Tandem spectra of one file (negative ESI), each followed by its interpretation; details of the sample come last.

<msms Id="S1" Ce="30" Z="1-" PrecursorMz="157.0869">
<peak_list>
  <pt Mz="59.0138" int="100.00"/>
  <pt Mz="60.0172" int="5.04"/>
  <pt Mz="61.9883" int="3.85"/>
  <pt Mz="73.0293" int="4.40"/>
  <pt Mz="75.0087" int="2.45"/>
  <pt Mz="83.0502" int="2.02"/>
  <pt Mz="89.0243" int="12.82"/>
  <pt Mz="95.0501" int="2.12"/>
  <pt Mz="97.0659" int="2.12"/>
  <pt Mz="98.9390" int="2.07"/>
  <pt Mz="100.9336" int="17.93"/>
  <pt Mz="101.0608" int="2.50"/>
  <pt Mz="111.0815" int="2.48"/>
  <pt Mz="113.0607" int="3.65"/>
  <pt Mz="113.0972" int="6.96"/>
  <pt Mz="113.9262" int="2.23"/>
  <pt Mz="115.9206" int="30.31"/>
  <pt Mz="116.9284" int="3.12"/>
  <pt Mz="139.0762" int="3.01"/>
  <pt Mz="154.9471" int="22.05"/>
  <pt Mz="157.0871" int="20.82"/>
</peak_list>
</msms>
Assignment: Ion C8H13O3-, likely [M-H]- of C8H14O3; structure open. Observed at 52 s.
Fragment ions: 59.0138 C2H3O2- loss of C6H10O; 73.0293 C3H5O2- loss of C5H8O; 89.0243 C3H5O3- loss of C5H8; 113.0972 C7H13O- loss of CO2; 157.0871 C8H13O3- precursor
Chance of each structure for C8H14O3 [M-H]-: 4-hydroxy-5-(2-methylpropyl)oxolan-2-one, CC(C)CC1OC(=O)CC1O: 9%; Tetrahydro-4-hydroxy-6-propylpyran-2-one, CCCC1CC(O)CC(=O)O1: 5%; CC1CCCC(O)CC(=O)O1: 3%; none of these: 83%

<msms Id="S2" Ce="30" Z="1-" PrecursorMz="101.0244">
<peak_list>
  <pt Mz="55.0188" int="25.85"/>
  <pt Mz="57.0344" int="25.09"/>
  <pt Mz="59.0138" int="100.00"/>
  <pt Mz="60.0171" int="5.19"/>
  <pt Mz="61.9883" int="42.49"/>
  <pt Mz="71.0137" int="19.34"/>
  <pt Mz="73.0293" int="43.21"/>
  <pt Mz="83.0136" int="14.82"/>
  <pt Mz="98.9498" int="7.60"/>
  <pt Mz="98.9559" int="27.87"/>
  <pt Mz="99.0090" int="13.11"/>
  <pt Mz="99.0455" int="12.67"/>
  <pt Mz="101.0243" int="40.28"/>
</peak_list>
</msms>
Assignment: Ion formula C4H5O3-; adduct and structure open. Observed at 58 s.
Fragment ions: 55.0188 C3H3O- loss of CH2O2; 57.0344 C3H5O- loss of CO2; 59.0138 C2H3O2- loss of C2H2O; 71.0137 C3H3O2- loss of CH2O; 73.0293 C3H5O2- loss of CO; 83.0136 C4H3O2- loss of H2O; 101.0243 C4H5O3- precursor

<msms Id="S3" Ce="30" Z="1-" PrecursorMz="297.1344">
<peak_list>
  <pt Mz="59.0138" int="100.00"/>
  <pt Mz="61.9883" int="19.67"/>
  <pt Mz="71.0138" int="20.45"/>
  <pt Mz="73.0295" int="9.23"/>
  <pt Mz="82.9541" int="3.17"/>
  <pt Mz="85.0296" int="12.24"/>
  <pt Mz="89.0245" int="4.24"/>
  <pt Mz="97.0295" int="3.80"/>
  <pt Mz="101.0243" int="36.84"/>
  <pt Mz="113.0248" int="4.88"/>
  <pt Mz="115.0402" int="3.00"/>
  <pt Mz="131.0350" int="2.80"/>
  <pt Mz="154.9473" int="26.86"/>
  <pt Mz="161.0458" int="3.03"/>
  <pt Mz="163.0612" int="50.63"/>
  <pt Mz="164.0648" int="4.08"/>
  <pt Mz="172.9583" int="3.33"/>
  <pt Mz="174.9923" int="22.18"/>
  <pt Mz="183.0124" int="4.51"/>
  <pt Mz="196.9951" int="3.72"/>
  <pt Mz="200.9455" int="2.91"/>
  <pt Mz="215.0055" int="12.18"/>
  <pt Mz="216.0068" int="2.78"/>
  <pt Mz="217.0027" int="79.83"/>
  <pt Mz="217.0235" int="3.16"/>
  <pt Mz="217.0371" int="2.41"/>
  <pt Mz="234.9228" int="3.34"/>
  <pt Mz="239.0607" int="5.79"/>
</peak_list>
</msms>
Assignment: Ion formula C15H21O6-; adduct and structure open. Observed at 64 s.
Fragment ions: 59.0138 C2H3O2-; 71.0138 C3H3O2-; 73.0295 C3H5O2-; 85.0296 C4H5O2-; 89.0245 C3H5O3-; 101.0243 C4H5O3- loss of C11H16O3; 113.0248 C5H5O3- loss of C10H16O3; 163.0612 C6H11O5- loss of C9H10O

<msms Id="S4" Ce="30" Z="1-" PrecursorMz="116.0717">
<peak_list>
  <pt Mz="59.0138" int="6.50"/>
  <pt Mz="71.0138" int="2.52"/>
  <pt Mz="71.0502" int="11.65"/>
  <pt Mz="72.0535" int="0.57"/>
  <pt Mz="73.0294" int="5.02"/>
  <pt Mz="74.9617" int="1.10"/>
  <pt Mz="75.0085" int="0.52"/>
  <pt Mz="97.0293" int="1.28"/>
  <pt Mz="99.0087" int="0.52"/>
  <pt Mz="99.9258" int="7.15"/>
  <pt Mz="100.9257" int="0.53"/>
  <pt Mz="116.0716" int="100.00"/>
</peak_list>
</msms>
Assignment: Ion C5H10NO2-, likely [M-H]- of C5H11NO2; structure open. Observed at 67 s.
Fragment ions: 59.0138 C2H3O2- loss of C3H7N; 71.0138 C3H3O2- loss of C2H7N; 71.0502 C4H7O- loss of CH3NO; 73.0294 C3H5O2- loss of C2H5N; 116.0716 C5H10NO2- precursor

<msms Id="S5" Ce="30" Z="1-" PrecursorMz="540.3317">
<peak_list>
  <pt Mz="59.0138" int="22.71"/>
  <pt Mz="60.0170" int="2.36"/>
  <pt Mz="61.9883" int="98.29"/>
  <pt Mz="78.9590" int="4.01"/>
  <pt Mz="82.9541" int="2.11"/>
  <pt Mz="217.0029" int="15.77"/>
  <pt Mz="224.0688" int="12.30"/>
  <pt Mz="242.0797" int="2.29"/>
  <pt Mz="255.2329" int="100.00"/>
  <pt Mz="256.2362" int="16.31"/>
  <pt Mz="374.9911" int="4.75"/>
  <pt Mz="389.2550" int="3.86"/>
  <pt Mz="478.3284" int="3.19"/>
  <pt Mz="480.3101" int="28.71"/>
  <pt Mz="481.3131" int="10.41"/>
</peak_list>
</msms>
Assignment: [M+HCOO]- of LPC 16:0, C24H50NO7P (rule-based lipid annotation). Observed at 424 s.
Fragment ions: 59.0138 C2H3O2-; 78.9590 O3P-; 224.0688 C7H15NO5P-; 255.2329 C16H31O2-; 480.3101 C23H47NO7P- loss of C2H4O2

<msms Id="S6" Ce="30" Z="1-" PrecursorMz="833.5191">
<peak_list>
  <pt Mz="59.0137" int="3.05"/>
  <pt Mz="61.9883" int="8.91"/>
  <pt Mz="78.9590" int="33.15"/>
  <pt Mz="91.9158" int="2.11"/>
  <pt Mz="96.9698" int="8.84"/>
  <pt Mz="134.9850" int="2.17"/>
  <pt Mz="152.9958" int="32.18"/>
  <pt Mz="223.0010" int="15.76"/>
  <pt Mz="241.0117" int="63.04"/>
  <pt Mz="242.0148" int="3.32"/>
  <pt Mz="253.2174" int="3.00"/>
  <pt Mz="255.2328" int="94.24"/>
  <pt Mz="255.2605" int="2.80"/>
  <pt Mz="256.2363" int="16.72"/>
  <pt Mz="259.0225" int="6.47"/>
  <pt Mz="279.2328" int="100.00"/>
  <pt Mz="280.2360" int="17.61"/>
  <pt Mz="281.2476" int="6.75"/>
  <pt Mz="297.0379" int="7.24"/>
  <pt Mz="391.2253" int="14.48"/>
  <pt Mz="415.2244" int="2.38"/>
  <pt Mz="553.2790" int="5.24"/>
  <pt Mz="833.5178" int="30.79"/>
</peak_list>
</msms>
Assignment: Level 3: PI 16:0_18:2 | C43H79O13P | [M-H]-. Observed at 496 s.
Fragment ions: 78.9590 O3P-; 96.9698 H2O4P-; 152.9958 C3H6O5P-; 223.0010 C6H8O7P-; 241.0117 C6H10O8P-; 255.2328 C16H31O2-; 259.0225 C6H12O9P-; 279.2328 C18H31O2-; 281.2476 C18H33O2-; 297.0379 C9H14O9P-; 391.2253 C19H36O6P-; 553.2790 C25H46O11P-; 833.5178 C43H78O13P- precursor

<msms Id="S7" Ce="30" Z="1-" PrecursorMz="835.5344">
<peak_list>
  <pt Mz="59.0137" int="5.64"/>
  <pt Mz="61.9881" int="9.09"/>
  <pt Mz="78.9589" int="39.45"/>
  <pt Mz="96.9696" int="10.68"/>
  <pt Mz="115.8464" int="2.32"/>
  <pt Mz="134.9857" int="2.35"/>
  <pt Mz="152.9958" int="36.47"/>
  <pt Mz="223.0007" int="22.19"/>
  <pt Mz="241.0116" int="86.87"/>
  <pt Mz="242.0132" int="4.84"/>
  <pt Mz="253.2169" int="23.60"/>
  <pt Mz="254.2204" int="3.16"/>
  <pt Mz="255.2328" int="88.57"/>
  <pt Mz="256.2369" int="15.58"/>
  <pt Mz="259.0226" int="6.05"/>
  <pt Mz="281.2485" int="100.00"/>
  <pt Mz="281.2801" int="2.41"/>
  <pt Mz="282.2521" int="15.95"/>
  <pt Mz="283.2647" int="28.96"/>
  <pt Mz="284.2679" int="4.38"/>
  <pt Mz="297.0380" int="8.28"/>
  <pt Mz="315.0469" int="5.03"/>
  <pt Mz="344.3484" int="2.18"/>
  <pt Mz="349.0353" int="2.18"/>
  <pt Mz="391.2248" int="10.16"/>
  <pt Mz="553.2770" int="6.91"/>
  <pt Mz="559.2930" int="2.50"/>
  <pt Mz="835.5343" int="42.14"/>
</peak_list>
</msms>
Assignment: Fragments are those of a phosphatidylinositol. Mass fits PI 16:0_18:1, C43H81O13P, as [M-H]-. Double-bond positions are not determined. Observed at 520 s.
Fragment ions: 59.0137 C2H3O2-; 78.9589 O3P-; 96.9696 H2O4P-; 152.9958 C3H6O5P-; 223.0007 C6H8O7P-; 241.0116 C6H10O8P-; 253.2169 C16H29O2-; 255.2328 C16H31O2-; 259.0226 C6H12O9P-; 281.2485 C18H33O2-; 283.2647 C18H35O2-; 297.0380 C9H14O9P-; 391.2248 C19H36O6P-; 553.2770 C25H46O11P-; 835.5343 C43H80O13P- precursor

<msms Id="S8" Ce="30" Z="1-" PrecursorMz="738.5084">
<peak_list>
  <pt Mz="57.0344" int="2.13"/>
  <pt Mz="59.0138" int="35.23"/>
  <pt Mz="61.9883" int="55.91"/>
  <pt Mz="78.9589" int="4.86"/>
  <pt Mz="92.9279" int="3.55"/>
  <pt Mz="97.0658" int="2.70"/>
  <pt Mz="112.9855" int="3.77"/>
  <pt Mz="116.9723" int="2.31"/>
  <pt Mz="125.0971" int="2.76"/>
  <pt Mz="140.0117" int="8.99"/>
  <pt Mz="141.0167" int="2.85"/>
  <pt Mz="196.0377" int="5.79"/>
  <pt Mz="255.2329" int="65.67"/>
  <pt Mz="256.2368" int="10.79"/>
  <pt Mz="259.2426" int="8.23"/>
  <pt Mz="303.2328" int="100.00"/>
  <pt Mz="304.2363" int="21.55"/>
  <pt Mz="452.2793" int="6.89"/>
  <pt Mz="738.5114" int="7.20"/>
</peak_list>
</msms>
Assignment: Fragments are those of a phosphatidylethanolamine. Mass fits PE 16:0_20:4, C41H74NO8P, as [M-H]-. Double-bond positions are not determined. Observed at 653 s.
Fragment ions: 59.0138 C2H3O2-; 78.9589 O3P-; 140.0117 C2H7NO4P-; 196.0377 C5H11NO5P-; 255.2329 C16H31O2-; 259.2426 C19H31-; 303.2328 C20H31O2-; 452.2793 C21H43NO7P-; 738.5114 C41H73NO8P- precursor

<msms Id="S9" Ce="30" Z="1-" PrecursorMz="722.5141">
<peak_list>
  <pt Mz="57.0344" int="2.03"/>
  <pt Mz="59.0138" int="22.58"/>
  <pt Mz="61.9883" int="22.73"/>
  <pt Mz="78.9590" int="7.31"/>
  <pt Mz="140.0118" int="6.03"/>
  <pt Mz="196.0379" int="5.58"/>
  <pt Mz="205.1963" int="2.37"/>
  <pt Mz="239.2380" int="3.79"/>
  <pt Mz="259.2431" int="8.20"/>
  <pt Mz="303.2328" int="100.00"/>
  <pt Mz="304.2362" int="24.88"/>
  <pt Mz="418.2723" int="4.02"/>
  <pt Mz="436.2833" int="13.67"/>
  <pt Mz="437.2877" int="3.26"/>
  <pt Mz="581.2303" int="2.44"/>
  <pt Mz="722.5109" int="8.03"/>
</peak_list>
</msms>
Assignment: Ion formula C41H73NO7P-; adduct and structure open. Likely class: Glycerophospholipids. Observed at 675 s.
Fragment ions: 59.0138 C2H3O2-; 78.9590 O3P-; 140.0118 C2H7NO4P-; 196.0379 C5H11NO5P-; 259.2431 C19H31-; 303.2328 C20H31O2-; 418.2723 C21H41NO5P-; 436.2833 C21H43NO6P-; 722.5109 C41H73NO7P- precursor

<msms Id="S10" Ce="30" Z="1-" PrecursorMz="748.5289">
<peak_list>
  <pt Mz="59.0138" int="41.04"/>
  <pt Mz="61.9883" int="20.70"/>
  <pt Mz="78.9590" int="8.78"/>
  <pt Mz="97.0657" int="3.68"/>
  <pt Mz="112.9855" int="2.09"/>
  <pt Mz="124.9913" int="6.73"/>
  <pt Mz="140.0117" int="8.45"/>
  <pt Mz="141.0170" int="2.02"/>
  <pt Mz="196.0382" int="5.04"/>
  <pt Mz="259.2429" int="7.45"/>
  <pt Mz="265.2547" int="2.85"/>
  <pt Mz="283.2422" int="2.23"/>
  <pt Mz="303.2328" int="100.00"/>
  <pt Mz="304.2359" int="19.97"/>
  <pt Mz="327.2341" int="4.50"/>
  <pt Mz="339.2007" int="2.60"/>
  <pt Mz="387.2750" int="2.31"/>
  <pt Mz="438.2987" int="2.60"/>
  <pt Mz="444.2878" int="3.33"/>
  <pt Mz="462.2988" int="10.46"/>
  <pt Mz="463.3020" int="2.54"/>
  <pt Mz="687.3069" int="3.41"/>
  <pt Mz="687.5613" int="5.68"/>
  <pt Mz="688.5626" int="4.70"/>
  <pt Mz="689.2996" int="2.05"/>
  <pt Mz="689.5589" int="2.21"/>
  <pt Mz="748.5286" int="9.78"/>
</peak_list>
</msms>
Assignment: Ion formula C43H75NO7P-; adduct and structure open. Likely class: Glycerophospholipids. Observed at 680 s.
Fragment ions: 59.0138 C2H3O2-; 78.9590 O3P-; 140.0117 C2H7NO4P-; 196.0382 C5H11NO5P-; 259.2429 C19H31-; 303.2328 C20H31O2-; 462.2988 C23H45NO6P-; 748.5286 C43H75NO7P- precursor

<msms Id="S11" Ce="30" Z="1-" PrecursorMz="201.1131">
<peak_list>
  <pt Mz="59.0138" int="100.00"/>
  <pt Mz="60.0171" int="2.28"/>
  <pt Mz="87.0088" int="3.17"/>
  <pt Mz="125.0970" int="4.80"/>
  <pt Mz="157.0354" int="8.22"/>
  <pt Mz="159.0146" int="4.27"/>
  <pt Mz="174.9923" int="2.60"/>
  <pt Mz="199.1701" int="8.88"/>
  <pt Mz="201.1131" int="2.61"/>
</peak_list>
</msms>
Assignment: Ion formula C10H17O4-; adduct and structure open. Observed at 716 s.
Fragment ions: 59.0138 C2H3O2- loss of C8H14O2; 125.0970 C8H13O- loss of C2H4O3; 201.1131 C10H17O4- precursor

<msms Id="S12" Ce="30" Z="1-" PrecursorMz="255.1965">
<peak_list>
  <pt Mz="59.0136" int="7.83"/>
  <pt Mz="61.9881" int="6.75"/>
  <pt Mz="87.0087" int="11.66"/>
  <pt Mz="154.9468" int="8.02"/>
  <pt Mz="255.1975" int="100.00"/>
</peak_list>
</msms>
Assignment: Ion formula C15H27O3-; adduct and structure open. Observed at 730 s.
Fragment ions: 59.0136 C2H3O2- loss of C13H24O; 87.0087 C3H3O3- loss of C12H24; 255.1975 C15H27O3- precursor

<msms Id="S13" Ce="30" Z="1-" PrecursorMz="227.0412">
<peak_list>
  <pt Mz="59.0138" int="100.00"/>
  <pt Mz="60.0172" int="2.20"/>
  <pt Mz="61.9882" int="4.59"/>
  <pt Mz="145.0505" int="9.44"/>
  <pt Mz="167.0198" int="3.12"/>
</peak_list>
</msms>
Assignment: Best formula C6H12O9 as [M-H]-; not identified further. Observed at 794 s.
Fragment ions: 59.0138 C2H3O2- loss of C4H8O7

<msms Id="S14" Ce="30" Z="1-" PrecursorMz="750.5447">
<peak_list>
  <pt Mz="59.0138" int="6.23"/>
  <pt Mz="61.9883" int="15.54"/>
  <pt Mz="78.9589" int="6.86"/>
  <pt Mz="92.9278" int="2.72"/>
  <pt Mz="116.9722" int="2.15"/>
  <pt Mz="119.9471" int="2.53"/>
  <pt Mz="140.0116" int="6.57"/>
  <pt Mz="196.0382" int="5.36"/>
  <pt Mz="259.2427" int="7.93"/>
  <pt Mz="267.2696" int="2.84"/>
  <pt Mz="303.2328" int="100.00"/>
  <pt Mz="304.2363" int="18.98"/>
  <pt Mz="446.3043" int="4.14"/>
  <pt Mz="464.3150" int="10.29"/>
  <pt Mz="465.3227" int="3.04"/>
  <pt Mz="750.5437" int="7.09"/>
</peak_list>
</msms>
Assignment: Ion formula C43H77NO7P-; adduct and structure open. Likely class: Glycerophospholipids. Observed at 796 s.
Fragment ions: 59.0138 C2H3O2-; 78.9589 O3P-; 140.0116 C2H7NO4P-; 196.0382 C5H11NO5P-; 259.2427 C19H31-; 303.2328 C20H31O2-; 446.3043 C23H45NO5P-; 464.3150 C23H47NO6P-; 750.5437 C43H77NO7P- precursor

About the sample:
Organism or sample type: Homo sapiens
Acquired on: Thermo Q Exactive Orbitrap
Study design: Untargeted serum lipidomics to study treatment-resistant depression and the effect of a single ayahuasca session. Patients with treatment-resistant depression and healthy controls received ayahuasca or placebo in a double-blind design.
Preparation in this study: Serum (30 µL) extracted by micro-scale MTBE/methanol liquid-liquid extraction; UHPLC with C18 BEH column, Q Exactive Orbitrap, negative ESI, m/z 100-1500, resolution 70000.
Clinical group: treatment-resistant depression
Material: blood serum
This injection: sample source: Blood serum; treatment: D
Project: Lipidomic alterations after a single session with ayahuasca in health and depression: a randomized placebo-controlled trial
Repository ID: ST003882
